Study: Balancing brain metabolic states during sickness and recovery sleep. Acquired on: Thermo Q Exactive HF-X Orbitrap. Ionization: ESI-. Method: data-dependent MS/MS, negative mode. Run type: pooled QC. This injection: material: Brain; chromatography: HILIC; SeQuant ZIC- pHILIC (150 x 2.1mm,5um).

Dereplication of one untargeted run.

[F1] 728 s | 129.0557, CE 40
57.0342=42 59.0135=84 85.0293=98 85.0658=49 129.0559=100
The ion is C6H9O3-.
Peak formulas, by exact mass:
- m/z 57.0342 C3H5O- loss of C3H4O2
- m/z 59.0135 C2H3O2- loss of C4H6O
- m/z 85.0293 C4H5O2- loss of C2H4O
- m/z 85.0658 C5H9O- loss of CO2
- m/z 129.0559 precursor

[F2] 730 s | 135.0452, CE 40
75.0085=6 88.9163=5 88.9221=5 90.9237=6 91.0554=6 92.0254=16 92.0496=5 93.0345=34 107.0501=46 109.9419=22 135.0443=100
Ion C8H7O2-, likely [M-H]- of C8H8O2; structure open. Class: Benzene and substituted derivatives.
Ranked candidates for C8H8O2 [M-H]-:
- Phenylacetic acid, O=C(O)Cc1ccccc1 (0.14)
- 2-Hydroxyacetophenone, O=C(CO)c1ccccc1 (0.14)
- 2'-Hydroxyacetophenone, CC(=O)c1ccccc1O (0.06)
- 3-Hydroxyacetophenone, CC(=O)c1cccc(O)c1 (0.04)
- Methyl benzoate, COC(=O)c1ccccc1 (0.03)
- other (0.59)
Peak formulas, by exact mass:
- m/z 91.0554 C7H7- loss of CO2
- m/z 93.0345 C6H5O- loss of C2H2O
- m/z 107.0501 C7H7O- loss of CO
- m/z 135.0443 precursor

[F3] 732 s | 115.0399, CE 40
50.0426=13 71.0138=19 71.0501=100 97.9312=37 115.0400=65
Ion C5H7O3-, likely [M-H]- of C5H8O3; structure open.
Ranked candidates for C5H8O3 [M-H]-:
- Levulinic acid, CC(=O)CCC(=O)O (0.37)
- 3-Oxopentanoic acid, CCC(=O)CC(=O)O (0.05)
- 2-Methylacetoacetic acid, CC(=O)C(C)C(=O)O (0.04)
- other (0.54)
Peak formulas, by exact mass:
- m/z 71.0138 C3H3O2- loss of C2H4O
- m/z 71.0501 C4H7O- loss of CO2
- m/z 115.0400 precursor

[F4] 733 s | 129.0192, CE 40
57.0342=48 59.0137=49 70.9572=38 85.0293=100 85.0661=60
The ion is C5H5O4-.
Peak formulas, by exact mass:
- m/z 57.0342 C3H5O- loss of C2O3
- m/z 59.0137 C2H3O2- loss of C3H2O2
- m/z 85.0293 C4H5O2- loss of CO2

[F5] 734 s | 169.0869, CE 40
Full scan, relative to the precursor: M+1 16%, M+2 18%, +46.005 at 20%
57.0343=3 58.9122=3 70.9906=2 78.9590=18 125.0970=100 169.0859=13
Ion C9H13O3-, likely [M-H]- of C9H14O3; structure open.
Peak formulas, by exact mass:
- m/z 125.0970 C8H13O- loss of CO2
- m/z 169.0859 precursor

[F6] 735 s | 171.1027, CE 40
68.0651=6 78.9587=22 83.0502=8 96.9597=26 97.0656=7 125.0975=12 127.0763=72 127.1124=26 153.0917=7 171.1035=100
The ion is C9H15O3-.
Peak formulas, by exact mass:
- m/z 83.0502 C5H7O- loss of C4H8O2
- m/z 97.0656 C6H9O- loss of C3H6O2
- m/z 125.0975 C8H13O- loss of CH2O2
- m/z 127.0763 C7H11O2- loss of C2H4O
- m/z 127.1124 C8H15O- loss of CO2
- m/z 153.0917 C9H13O2- loss of H2O
- m/z 171.1035 precursor

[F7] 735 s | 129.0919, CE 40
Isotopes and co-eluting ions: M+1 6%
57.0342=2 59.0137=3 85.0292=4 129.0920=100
Ion C7H13O2-, likely [M-H]- of C7H14O2; structure open.
Peak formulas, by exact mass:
- m/z 57.0342 C3H5O- loss of C4H8O
- m/z 59.0137 C2H3O2- loss of C5H10
- m/z 85.0292 C4H5O2- loss of C3H8
- m/z 129.0920 precursor

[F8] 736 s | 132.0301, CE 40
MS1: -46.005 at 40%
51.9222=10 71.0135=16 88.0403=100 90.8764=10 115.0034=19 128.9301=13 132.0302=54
The ion is C4H6NO4-. Class: Carboxylic acids and derivatives.
Peak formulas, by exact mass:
- m/z 71.0135 C3H3O2- loss of CH3NO2
- m/z 88.0403 C3H6NO2- loss of CO2
- m/z 115.0034 C4H3O4- loss of NH3
- m/z 132.0302 precursor

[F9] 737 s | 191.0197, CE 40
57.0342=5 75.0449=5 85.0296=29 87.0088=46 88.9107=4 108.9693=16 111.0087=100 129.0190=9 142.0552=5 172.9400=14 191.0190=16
[M-H]- of Citric acid (C6H8O7); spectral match. O=C(O)CC(O)(CC(=O)O)C(=O)O. (Organic acids and derivatives / Carboxylic acids and derivatives).
Peak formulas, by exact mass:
- m/z 57.0342 C3H5O-
- m/z 85.0296 C4H5O2-
- m/z 87.0088 C3H3O3-
- m/z 111.0087 C5H3O3- loss of CH4O4
- m/z 129.0190 C5H5O4- loss of CH2O3
- m/z 191.0190 precursor

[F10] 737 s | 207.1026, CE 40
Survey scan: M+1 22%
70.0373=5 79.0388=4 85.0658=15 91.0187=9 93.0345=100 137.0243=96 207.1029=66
Ion C12H15O3-, likely [M-H]- of C12H16O3; structure open. Class: Benzene and substituted derivatives.
Ranked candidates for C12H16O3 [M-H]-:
- Isoamyl salicylate, CC(C)CCOC(=O)c1ccccc1O (0.32)
- Amyl salicylate, CCCCCOC(=O)c1ccccc1O (0.21)
- 2-methylbutyl 2-hydroxybenzoate, CCC(C)COC(=O)c1ccccc1O (0.04)
- other (0.43)
Peak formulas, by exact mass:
- m/z 85.0658 C5H9O-
- m/z 93.0345 C6H5O-
- m/z 137.0243 C7H5O3- loss of C5H10
- m/z 207.1029 precursor

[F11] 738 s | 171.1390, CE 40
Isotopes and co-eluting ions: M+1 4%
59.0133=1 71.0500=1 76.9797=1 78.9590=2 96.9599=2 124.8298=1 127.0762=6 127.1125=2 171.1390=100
Ion C10H19O2-, likely [M-H]- of C10H20O2; structure open.
Peak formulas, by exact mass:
- m/z 59.0133 C2H3O2-
- m/z 71.0500 C4H7O-
- m/z 127.0762 C7H11O2- loss of C3H8
- m/z 127.1125 C8H15O- loss of C2H4O
- m/z 171.1390 precursor

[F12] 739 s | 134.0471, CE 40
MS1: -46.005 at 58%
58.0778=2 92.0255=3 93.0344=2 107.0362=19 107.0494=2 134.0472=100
The ion is C5H4N5-.
Peak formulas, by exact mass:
- m/z 92.0255 C4H2N3- loss of CH2N2
- m/z 107.0362 C4H3N4- loss of HCN
- m/z 134.0472 precursor

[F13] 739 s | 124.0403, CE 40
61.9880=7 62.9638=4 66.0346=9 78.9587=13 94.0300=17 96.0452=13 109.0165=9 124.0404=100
The ion is C6H6NO2-.
Peak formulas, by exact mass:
- m/z 66.0346 C4H4N- loss of C2H2O2
- m/z 94.0300 C5H4NO- loss of CH2O
- m/z 96.0452 C5H6NO- loss of CO
- m/z 109.0165 C5H3NO2-•
- m/z 124.0404 precursor

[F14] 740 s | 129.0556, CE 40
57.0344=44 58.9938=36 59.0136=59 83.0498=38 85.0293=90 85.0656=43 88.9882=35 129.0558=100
The ion is C6H9O3-.
Peak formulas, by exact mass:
- m/z 57.0344 C3H5O- loss of C3H4O2
- m/z 59.0136 C2H3O2- loss of C4H6O
- m/z 83.0498 C5H7O- loss of CH2O2
- m/z 85.0293 C4H5O2- loss of C2H4O
- m/z 85.0656 C5H9O- loss of CO2
- m/z 129.0558 precursor

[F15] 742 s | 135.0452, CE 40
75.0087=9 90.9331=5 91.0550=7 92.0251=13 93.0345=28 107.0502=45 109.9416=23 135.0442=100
Ion C8H7O2-, likely [M-H]- of C8H8O2; structure open. Class: Benzene and substituted derivatives.
Ranked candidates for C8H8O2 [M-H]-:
- Phenylacetic acid, O=C(O)Cc1ccccc1 (0.14)
- 2-Hydroxyacetophenone, O=C(CO)c1ccccc1 (0.14)
- 2'-Hydroxyacetophenone, CC(=O)c1ccccc1O (0.06)
- 3-Hydroxyacetophenone, CC(=O)c1cccc(O)c1 (0.04)
- Methyl benzoate, COC(=O)c1ccccc1 (0.03)
- other (0.59)
Peak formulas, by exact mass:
- m/z 91.0550 C7H7- loss of CO2
- m/z 93.0345 C6H5O- loss of C2H2O
- m/z 107.0502 C7H7O- loss of CO
- m/z 135.0442 precursor

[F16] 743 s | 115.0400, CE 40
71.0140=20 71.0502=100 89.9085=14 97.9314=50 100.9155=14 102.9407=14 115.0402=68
Ion C5H7O3-, likely [M-H]- of C5H8O3; structure open.
Ranked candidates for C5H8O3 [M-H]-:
- Levulinic acid, CC(=O)CCC(=O)O (0.21)
- 3-Oxopentanoic acid, CCC(=O)CC(=O)O (0.06)
- 5-oxopentanoate, O=CCCCC(=O)O (0.05)
- other (0.68)
Peak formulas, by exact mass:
- m/z 71.0140 C3H3O2- loss of C2H4O
- m/z 71.0502 C4H7O- loss of CO2
- m/z 115.0402 precursor

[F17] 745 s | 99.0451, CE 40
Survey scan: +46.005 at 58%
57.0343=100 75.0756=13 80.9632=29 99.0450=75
Ion C5H7O2-, likely [M-H]- of C5H8O2; structure open.
Ranked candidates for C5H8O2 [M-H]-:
- 4-hydroxy-3-penten-2-one, CC(=O)C=C(C)O (0.19)
- Acetylacetone, CC(=O)CC(C)=O (0.10)
- other (0.71)
Peak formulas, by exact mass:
- m/z 57.0343 C3H5O- loss of C2H2O
- m/z 99.0450 precursor

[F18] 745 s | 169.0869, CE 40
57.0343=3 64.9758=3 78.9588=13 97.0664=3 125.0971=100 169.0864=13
Ion C9H13O3-, likely [M-H]- of C9H14O3; structure open.
Peak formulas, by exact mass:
- m/z 125.0971 C8H13O- loss of CO2
- m/z 169.0864 precursor

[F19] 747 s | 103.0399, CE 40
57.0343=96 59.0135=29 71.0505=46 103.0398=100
The ion is C4H7O3-.
Peak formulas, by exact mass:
- m/z 57.0343 C3H5O- loss of CH2O2
- m/z 59.0135 C2H3O2- loss of C2H4O
- m/z 103.0398 precursor

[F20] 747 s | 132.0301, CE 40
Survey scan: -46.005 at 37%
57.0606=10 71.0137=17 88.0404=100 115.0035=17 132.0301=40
The ion is C4H6NO4-. Class: Carboxylic acids and derivatives.
Peak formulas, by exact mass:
- m/z 71.0137 C3H3O2- loss of CH3NO2
- m/z 88.0404 C3H6NO2- loss of CO2
- m/z 115.0035 C4H3O4- loss of NH3
- m/z 132.0301 precursor
